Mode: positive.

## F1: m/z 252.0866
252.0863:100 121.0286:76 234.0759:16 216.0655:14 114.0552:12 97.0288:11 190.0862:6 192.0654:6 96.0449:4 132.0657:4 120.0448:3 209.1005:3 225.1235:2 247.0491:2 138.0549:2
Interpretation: Likely formula C12H13NO5 ([M+H]+, ion C12H14NO5+). Confidence 0.88. Eluted at 4.4 min.
Assigned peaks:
m/z 252.0863 C12H14NO5+ (precursor)
m/z 234.0759 C12H12NO4+ (H2O lost)
m/z 216.0655 C12H10NO3+ (2 H2O lost)
m/z 192.0654 C10H10NO3+ (C2H4O2 lost)
m/z 190.0862 C11H12NO2+ (CH2O3 lost)
m/z 132.0657 C5H10NO3+ (C7H4O2 lost)
m/z 121.0286 C7H5O2+ (C5H9NO3 lost)
m/z 120.0448 C7H6NO+ (C5H8O4 lost)
m/z 114.0552 C5H8NO2+ (C7H6O3 lost)
m/z 97.0288 C5H5O2+ (C7H9NO3 lost)
m/z 96.0449 C5H6NO+ (C7H8O4 lost)
Possible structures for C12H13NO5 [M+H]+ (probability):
O=C(O)CC(O)C1COC(c2ccccc2O)=N1 (in silico), p=0.11
other, p=0.89

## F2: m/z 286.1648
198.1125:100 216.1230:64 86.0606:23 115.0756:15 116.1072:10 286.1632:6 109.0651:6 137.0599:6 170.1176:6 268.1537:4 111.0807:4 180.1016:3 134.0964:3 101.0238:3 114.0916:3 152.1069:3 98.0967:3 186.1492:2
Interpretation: The ion is C14H24NO5+. Confidence 0.97. Eluted at 4.4 min.
Assigned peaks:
m/z 286.1632 C14H24NO5+ (precursor)
m/z 216.1230 C10H18NO4+ (C4H6O lost)
m/z 198.1125 C10H16NO3+ (C4H8O2 lost)
m/z 170.1176 C9H16NO2+ (C5H8O3 lost)
m/z 137.0599 C8H9O2+ (C6H15NO3 lost)
m/z 116.1072 C6H14NO+ (C8H10O4 lost)
m/z 115.0756 C6H11O2+ (C8H13NO3 lost)
m/z 109.0651 C7H9O+ (C7H15NO4 lost)
m/z 86.0606 C4H8NO+

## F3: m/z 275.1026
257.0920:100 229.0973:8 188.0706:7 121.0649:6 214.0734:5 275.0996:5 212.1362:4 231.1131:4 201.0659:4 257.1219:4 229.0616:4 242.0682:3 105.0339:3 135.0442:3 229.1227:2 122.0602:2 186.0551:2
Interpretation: The ion is C14H15N2O4+. Confidence 0.96. Eluted at 4.5 min.
Assigned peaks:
m/z 257.0920 C14H13N2O3+ (H2O lost)
m/z 231.1131 C13H15N2O2+ (CO2 lost)
m/z 229.0973 C13H13N2O2+ (CH2O2 lost)
m/z 188.0706 C11H10NO2+ (C3H5NO2 lost)
m/z 121.0649 C8H9O+ (C6H6N2O3 lost)

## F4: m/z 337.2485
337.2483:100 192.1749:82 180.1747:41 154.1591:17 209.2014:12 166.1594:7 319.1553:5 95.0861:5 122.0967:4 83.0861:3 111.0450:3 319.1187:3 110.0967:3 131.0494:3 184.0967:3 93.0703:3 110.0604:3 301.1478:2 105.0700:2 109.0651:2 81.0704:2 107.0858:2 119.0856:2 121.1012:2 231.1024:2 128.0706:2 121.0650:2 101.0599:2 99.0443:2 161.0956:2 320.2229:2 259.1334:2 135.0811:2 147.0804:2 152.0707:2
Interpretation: Likely formula C19H32N2O3 ([M+H]+, ion C19H33N2O3+). Confidence 0.72. Eluted at 4.5 min.
Assigned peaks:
m/z 337.2483 C19H33N2O3+ (precursor)
m/z 209.2014 C13H25N2+ (C6H8O3 lost)
m/z 192.1749 C13H22N+ (C6H11NO3 lost)
m/z 180.1747 C12H22N+ (C7H11NO3 lost)
m/z 166.1594 C11H20N+ (C8H13NO3 lost)
m/z 154.1591 C10H20N+ (C9H13NO3 lost)
m/z 122.0967 C8H12N+
m/z 95.0861 C7H11+

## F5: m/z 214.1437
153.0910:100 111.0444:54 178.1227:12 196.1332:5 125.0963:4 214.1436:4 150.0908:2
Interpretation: The ion is C11H20NO3+. Confidence 0.99. Eluted at 4.6 min.
Assigned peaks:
m/z 214.1436 C11H20NO3+ (precursor)
m/z 196.1332 C11H18NO2+ (H2O lost)
m/z 178.1227 C11H16NO+ (2 H2O lost)
m/z 153.0910 C9H13O2+ (C2H7NO lost)
m/z 125.0963 C8H13O+ (C3H7NO2 lost)
m/z 111.0444 C6H7O2+ (C5H13NO lost)

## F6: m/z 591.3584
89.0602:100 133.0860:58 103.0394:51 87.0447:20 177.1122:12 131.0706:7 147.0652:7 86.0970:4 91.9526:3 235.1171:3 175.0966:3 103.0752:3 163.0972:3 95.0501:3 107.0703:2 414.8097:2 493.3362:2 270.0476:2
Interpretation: Formula C26H54O14, ion [M+H]+. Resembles HO-PEG13-OH (C(COCCOCCOCCOCCOCCOCCOCCOCCOCCOCCOCCO)OCCO) but not peak for peak; possibly an isomer. Eluted at 4.6 min.
Assigned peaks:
m/z 177.1122 C8H17O4+
m/z 175.0966 C8H15O4+
m/z 133.0860 C6H13O3+
m/z 131.0706 C6H11O3+
m/z 89.0602 C4H9O2+
m/z 87.0447 C4H7O2+

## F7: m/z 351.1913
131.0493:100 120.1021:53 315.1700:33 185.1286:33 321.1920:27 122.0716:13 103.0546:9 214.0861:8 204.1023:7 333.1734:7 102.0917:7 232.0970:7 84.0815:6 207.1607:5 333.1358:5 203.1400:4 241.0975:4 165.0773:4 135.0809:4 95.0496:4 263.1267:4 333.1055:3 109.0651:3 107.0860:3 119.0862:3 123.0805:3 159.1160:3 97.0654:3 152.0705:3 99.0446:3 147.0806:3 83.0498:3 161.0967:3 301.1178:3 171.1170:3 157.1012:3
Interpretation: Likely formula C18H26N2O5 ([M+H]+, ion C18H27N2O5+). Confidence 0.91. Eluted at 4.7 min.
Assigned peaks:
m/z 315.1700 C18H23N2O3+ (2 H2O lost)
m/z 232.0970 C13H14NO3+ (C5H13NO2 lost)
m/z 204.1023 C12H14NO2+ (C6H13NO3 lost)
m/z 203.1400 C9H19N2O3+ (C9H8O2 lost)
m/z 185.1286 C9H17N2O2+ (C9H10O3 lost)
m/z 131.0493 C9H7O+
m/z 120.1021 C5H14NO2+
m/z 103.0546 C8H7+
m/z 102.0917 C5H12NO+
m/z 84.0815 C5H10N+

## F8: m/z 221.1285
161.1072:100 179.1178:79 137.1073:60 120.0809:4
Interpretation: Likely formula C12H16N2O2 ([M+H]+, ion C12H17N2O2+). Confidence 1.00. Eluted at 4.7 min.
Assigned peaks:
m/z 179.1178 C10H15N2O+ (C2H2O lost)
m/z 161.1072 C10H13N2+ (C2H4O2 lost)
m/z 137.1073 C8H13N2+ (C4H4O2 lost)
Possible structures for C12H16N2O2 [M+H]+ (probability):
N-(2-acetamido-4,5-dimethylphenyl)acetamide, CC(=O)Nc1cc(C)c(C)cc1NC(C)=O, p=0.30
other, p=0.70

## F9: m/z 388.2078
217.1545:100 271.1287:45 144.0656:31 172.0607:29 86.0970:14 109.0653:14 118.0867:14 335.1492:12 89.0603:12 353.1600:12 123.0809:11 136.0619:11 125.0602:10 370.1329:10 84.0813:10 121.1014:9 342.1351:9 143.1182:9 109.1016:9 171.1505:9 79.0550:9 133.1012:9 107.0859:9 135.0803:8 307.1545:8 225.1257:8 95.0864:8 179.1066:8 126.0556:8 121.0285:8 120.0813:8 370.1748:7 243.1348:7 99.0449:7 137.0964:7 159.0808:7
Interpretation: Likely formula C17H29N3O7 ([M+H]+, ion C17H30N3O7+). Confidence 0.96. Eluted at 4.7 min.
Assigned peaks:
m/z 271.1287 C12H19N2O5+ (C5H11NO2 lost)
m/z 243.1348 C11H19N2O4+ (C6H11NO3 lost)
m/z 217.1545 C10H21N2O3+ (C7H9NO4 lost)
m/z 179.1066 C11H15O2+
m/z 172.0607 C7H10NO4+
m/z 171.1505 C9H19N2O+
m/z 159.0808 C11H11O+
m/z 144.0656 C6H10NO3+
m/z 143.1182 C7H15N2O+
m/z 137.0964 C9H13O+
m/z 135.0803 C9H11O+
m/z 133.1012 C10H13+
m/z 126.0556 C6H8NO2+
m/z 125.0602 C7H9O2+
m/z 123.0809 C8H11O+
m/z 121.1014 C9H13+
m/z 121.0285 C7H5O2+
m/z 120.0813 C8H10N+
m/z 118.0867 C5H12NO2+
m/z 109.1016 C8H13+
m/z 109.0653 C7H9O+
m/z 107.0859 C8H11+
m/z 99.0449 C5H7O2+
m/z 95.0864 C7H11+
m/z 89.0603 C4H9O2+
m/z 86.0970 C5H12N+
m/z 84.0813 C5H10N+
m/z 79.0550 C6H7+
Possible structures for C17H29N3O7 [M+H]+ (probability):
CC(NC(=O)CCC(=O)O)C(=O)NC(C(=O)NC(C(=O)O)C(C)C)C(C)C (in silico), p=0.12
other, p=0.88

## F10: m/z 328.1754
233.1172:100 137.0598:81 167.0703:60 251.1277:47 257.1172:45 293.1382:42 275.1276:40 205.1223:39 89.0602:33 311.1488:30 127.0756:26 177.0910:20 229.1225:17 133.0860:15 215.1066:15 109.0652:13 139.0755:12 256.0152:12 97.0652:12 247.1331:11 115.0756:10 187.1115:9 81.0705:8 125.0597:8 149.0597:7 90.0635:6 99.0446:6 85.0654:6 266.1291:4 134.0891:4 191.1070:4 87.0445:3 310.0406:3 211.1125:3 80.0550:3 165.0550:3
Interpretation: Likely formula C16H22O6 ([M+NH4]+, ion C16H26NO6+). Confidence 0.96. Eluted at 4.7 min.
Assigned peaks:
m/z 311.1488 C16H23O6+ (NH3 lost)
m/z 293.1382 C16H21O5+ (H2O + NH3 lost)
m/z 275.1276 C16H19O4+ (2 H2O + NH3 lost)
m/z 257.1172 C16H17O3+ (H9NO3 lost)
m/z 251.1277 C14H19O4+ (C2H7NO2 lost)
m/z 247.1331 C15H19O3+ (CH7NO3 lost)
m/z 233.1172 C14H17O3+ (C2H9NO3 lost)
m/z 229.1225 C15H17O2+ (CH9NO4 lost)
m/z 215.1066 C14H15O2+ (C2H11NO4 lost)
m/z 205.1223 C13H17O2+ (C3H9NO4 lost)
m/z 187.1115 C13H15O+ (C3H11NO5 lost)
m/z 177.0910 C11H13O2+ (C5H13NO4 lost)
m/z 167.0703 C9H11O3+ (C7H15NO3 lost)
m/z 149.0597 C9H9O2+ (C7H17NO4 lost)
m/z 139.0755 C8H11O2+ (C8H15NO4 lost)
m/z 137.0598 C8H9O2+ (C8H17NO4 lost)
m/z 133.0860 C6H13O3+ (C10H13NO3 lost)
m/z 127.0756 C7H11O2+
m/z 125.0597 C7H9O2+
m/z 115.0756 C6H11O2+
m/z 109.0652 C7H9O+
m/z 99.0446 C5H7O2+
m/z 97.0652 C6H9O+
m/z 89.0602 C4H9O2+
m/z 85.0654 C5H9O+
m/z 81.0705 C6H9+

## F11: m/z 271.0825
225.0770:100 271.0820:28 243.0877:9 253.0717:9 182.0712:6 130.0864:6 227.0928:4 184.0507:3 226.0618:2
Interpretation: Likely formula C13H10N4O3 ([M+H]+, ion C13H11N4O3+). Confidence 0.91. Eluted at 4.7 min.
Assigned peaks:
m/z 271.0820 C13H11N4O3+ (precursor)
m/z 253.0717 C13H9N4O2+ (H2O lost)
m/z 243.0877 C12H11N4O2+ (CO lost)
m/z 225.0770 C12H9N4O+ (CH2O2 lost)
m/z 182.0712 C11H8N3+ (C2H3NO3 lost)

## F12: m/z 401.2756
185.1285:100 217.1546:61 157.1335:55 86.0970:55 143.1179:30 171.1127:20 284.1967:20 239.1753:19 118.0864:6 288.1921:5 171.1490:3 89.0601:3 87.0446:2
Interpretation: Likely formula C19H36N4O5 ([M+H]+, ion C19H37N4O5+). Class: Polypeptides. Confidence 0.99. Eluted at 4.8 min.
Assigned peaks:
m/z 288.1921 C13H26N3O4+ (C6H11NO lost)
m/z 284.1967 C14H26N3O3+ (C5H11NO2 lost)
m/z 239.1753 C13H23N2O2+ (C6H14N2O3 lost)
m/z 217.1546 C10H21N2O3+ (C9H16N2O2 lost)
m/z 185.1285 C9H17N2O2+
m/z 171.1127 C8H15N2O2+
m/z 157.1335 C8H17N2O+
m/z 143.1179 C7H15N2O+
m/z 118.0864 C5H12NO2+
m/z 86.0970 C5H12N+
Possible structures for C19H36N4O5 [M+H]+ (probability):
CC(C)CC(N)C(=O)NC(C)C(=O)NC(C(=O)NC(C(=O)O)C(C)C)C(C)C (in silico), p=0.14
CCC(C)C(N)C(=O)NC(C)C(=O)NC(C(=O)NC(C(=O)O)C(C)C)C(C)C (in silico), p=0.07
CCC(C)C(NC(=O)C(C)N)C(=O)NC(C(=O)NC(C(=O)O)C(C)C)C(C)C, p=0.07
other, p=0.72

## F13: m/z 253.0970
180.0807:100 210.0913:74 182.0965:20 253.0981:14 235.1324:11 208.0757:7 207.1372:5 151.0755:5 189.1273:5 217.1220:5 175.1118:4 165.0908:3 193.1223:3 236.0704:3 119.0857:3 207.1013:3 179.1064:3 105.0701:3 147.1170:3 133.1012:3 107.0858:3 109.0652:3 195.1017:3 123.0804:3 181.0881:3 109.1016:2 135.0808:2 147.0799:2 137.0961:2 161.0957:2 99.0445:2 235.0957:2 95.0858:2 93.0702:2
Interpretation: Likely formula C15H12N2O2 ([M+H]+, ion C15H13N2O2+). Confidence 0.95. Eluted at 4.8 min.
Assigned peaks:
m/z 253.0981 C15H13N2O2+ (precursor)
m/z 210.0913 C14H12NO+ (HNCO lost)
m/z 208.0757 C14H10NO+ (CH3NO lost)
m/z 182.0965 C13H12N+ (C2HNO2 lost)
m/z 180.0807 C13H10N+ (C2H3NO2 lost)
Possible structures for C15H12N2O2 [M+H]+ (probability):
Oxcarbazepine, NC(=O)N1c2ccccc2CC(=O)c2ccccc21, p=0.21
Carbamazepine-10,11-epoxide, NC(=O)N1c2ccccc2C2OC2c2ccccc21, p=0.07
NC(=O)N1C2=CC3OC3C=C2C=Cc2ccccc21, p=0.05
other, p=0.67

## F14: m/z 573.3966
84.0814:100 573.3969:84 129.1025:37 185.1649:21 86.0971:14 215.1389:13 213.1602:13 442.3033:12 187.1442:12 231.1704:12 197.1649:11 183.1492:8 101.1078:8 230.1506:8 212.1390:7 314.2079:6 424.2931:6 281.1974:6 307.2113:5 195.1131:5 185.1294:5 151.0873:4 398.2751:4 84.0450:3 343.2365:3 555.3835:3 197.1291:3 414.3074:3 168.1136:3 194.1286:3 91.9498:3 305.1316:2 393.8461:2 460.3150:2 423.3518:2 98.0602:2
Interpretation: Likely formula C27H52N6O7 ([M+H]+, ion C27H53N6O7+). Confidence 0.99. Eluted at 4.9 min.
Assigned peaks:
m/z 573.3969 C27H53N6O7+ (precursor)
m/z 442.3033 C21H40N5O5+ (C6H13NO2 lost)
m/z 424.2931 C21H38N5O4+ (C6H15NO3 lost)
m/z 314.2079 C15H28N3O4+
m/z 307.2113 C15H31O6+
m/z 231.1704 C11H23N2O3+
m/z 230.1506 C10H20N3O3+
m/z 215.1389 C10H19N2O3+
m/z 213.1602 C11H21N2O2+
m/z 212.1390 C10H18N3O2+
m/z 197.1649 C11H21N2O+
m/z 195.1131 C10H15N2O2+
m/z 187.1442 C9H19N2O2+
m/z 185.1649 C10H21N2O+
m/z 185.1294 C9H17N2O2+
m/z 183.1492 C10H19N2O+
m/z 151.0873 C8H11N2O+
m/z 129.1025 C6H13N2O+
m/z 101.1078 C5H13N2+
m/z 86.0971 C5H12N+
m/z 84.0814 C5H10N+

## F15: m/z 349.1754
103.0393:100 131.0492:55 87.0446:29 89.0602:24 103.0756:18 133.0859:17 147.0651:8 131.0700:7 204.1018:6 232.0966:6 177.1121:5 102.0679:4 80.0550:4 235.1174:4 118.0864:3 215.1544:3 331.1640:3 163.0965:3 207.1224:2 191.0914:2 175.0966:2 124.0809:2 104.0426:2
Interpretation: Best ion formula, uncertain: C18H25N2O5+. Confidence 0.87. Eluted at 4.9 min.
Assigned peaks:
m/z 232.0966 C13H14NO3+ (C5H11NO2 lost)
m/z 204.1018 C12H14NO2+ (C6H11NO3 lost)
m/z 147.0651 C6H11O4+
m/z 131.0700 C6H11O3+
m/z 131.0492 C9H7O+
m/z 103.0756 C5H11O2+
m/z 103.0393 C4H7O3+
m/z 87.0446 C4H7O2+

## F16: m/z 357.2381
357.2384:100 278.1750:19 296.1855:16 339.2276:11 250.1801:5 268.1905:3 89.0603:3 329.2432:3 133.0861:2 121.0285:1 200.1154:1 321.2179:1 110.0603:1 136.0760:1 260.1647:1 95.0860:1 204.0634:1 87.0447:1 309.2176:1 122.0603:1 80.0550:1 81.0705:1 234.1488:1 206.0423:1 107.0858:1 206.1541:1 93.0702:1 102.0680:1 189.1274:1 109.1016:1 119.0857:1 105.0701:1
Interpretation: The ion is C18H33N2O5+. Confidence 1.00. Eluted at 4.9 min.
Assigned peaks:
m/z 357.2384 C18H33N2O5+ (precursor)
m/z 339.2276 C18H31N2O4+ (H2O lost)
m/z 329.2432 C17H33N2O4+ (CO lost)
m/z 321.2179 C18H29N2O3+ (2 H2O lost)
m/z 296.1855 C16H26NO4+ (C2H7NO lost)
m/z 278.1750 C16H24NO3+ (C2H9NO2 lost)
m/z 268.1905 C15H26NO3+ (C3H7NO2 lost)
m/z 260.1647 C16H22NO2+ (C2H11NO3 lost)
m/z 250.1801 C15H24NO2+ (C3H9NO3 lost)
m/z 136.0760 C8H10NO+
m/z 121.0285 C7H5O2+
m/z 110.0603 C6H8NO+
m/z 95.0860 C7H11+
m/z 87.0447 C4H7O2+

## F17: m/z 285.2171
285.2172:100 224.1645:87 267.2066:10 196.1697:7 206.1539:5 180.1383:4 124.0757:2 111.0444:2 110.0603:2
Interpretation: The ion is C15H29N2O3+. Confidence 0.93. Eluted at 5.0 min.
Assigned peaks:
m/z 285.2172 C15H29N2O3+ (precursor)
m/z 267.2066 C15H27N2O2+ (H2O lost)
m/z 224.1645 C13H22NO2+ (C2H7NO lost)
m/z 206.1539 C13H20NO+ (C2H9NO2 lost)
m/z 196.1697 C12H22NO+ (C3H7NO2 lost)
m/z 180.1383 C11H18NO+ (C4H11NO2 lost)

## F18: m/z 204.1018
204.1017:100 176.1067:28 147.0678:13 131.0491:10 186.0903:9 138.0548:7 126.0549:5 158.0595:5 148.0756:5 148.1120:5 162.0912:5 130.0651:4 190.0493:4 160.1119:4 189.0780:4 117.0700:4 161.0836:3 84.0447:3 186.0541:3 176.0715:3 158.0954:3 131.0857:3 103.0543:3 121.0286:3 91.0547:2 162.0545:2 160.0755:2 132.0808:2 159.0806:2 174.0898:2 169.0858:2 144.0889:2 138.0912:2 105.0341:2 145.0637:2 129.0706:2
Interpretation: The ion is C12H14NO2+. Confidence 1.00. Eluted at 5.0 min.
Assigned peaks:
m/z 204.1017 C12H14NO2+ (precursor)
m/z 189.0780 C11H11NO2+•
m/z 176.1067 C11H14NO+ (CO lost)
m/z 176.0715 C10H10NO2+ (C2H4 lost)
m/z 162.0912 C10H12NO+ (C2H2O lost)
m/z 162.0545 C9H8NO2+ (C3H6 lost)
m/z 161.0836 C10H11NO+•
m/z 160.1119 C11H14N+ (CO2 lost)
m/z 160.0755 C10H10NO+ (C2H4O lost)
m/z 159.0806 C11H11O+ (CH3NO lost)
m/z 158.0595 C10H8NO+ (C2H6O lost)
m/z 148.1120 C10H14N+ (C2O2 lost)
m/z 148.0756 C9H10NO+ (C3H4O lost)
m/z 147.0678 C9H9NO+•
m/z 138.0912 C8H12NO+ (C4H2O lost)
m/z 138.0548 C7H8NO2+ (C5H6 lost)
m/z 132.0808 C9H10N+ (C3H4O2 lost)
m/z 131.0857 C10H11+ (C2H3NO2 lost)
m/z 131.0491 C9H7O+ (C3H7NO lost)
m/z 130.0651 C9H8N+ (C3H6O2 lost)
m/z 129.0706 C10H9+ (C2H5NO2 lost)
m/z 126.0549 C6H8NO2+ (C6H6 lost)
m/z 121.0286 C7H5O2+ (C5H9N lost)
m/z 117.0700 C9H9+ (C3H5NO2 lost)
m/z 105.0341 C7H5O+ (C5H9NO lost)
m/z 103.0543 C8H7+ (C4H7NO2 lost)
m/z 91.0547 C7H7+ (C5H7NO2 lost)
m/z 84.0447 C4H6NO+ (C8H8O lost)

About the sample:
Source given for the study: environmental samples
MS platform: Q Exactive
Preparation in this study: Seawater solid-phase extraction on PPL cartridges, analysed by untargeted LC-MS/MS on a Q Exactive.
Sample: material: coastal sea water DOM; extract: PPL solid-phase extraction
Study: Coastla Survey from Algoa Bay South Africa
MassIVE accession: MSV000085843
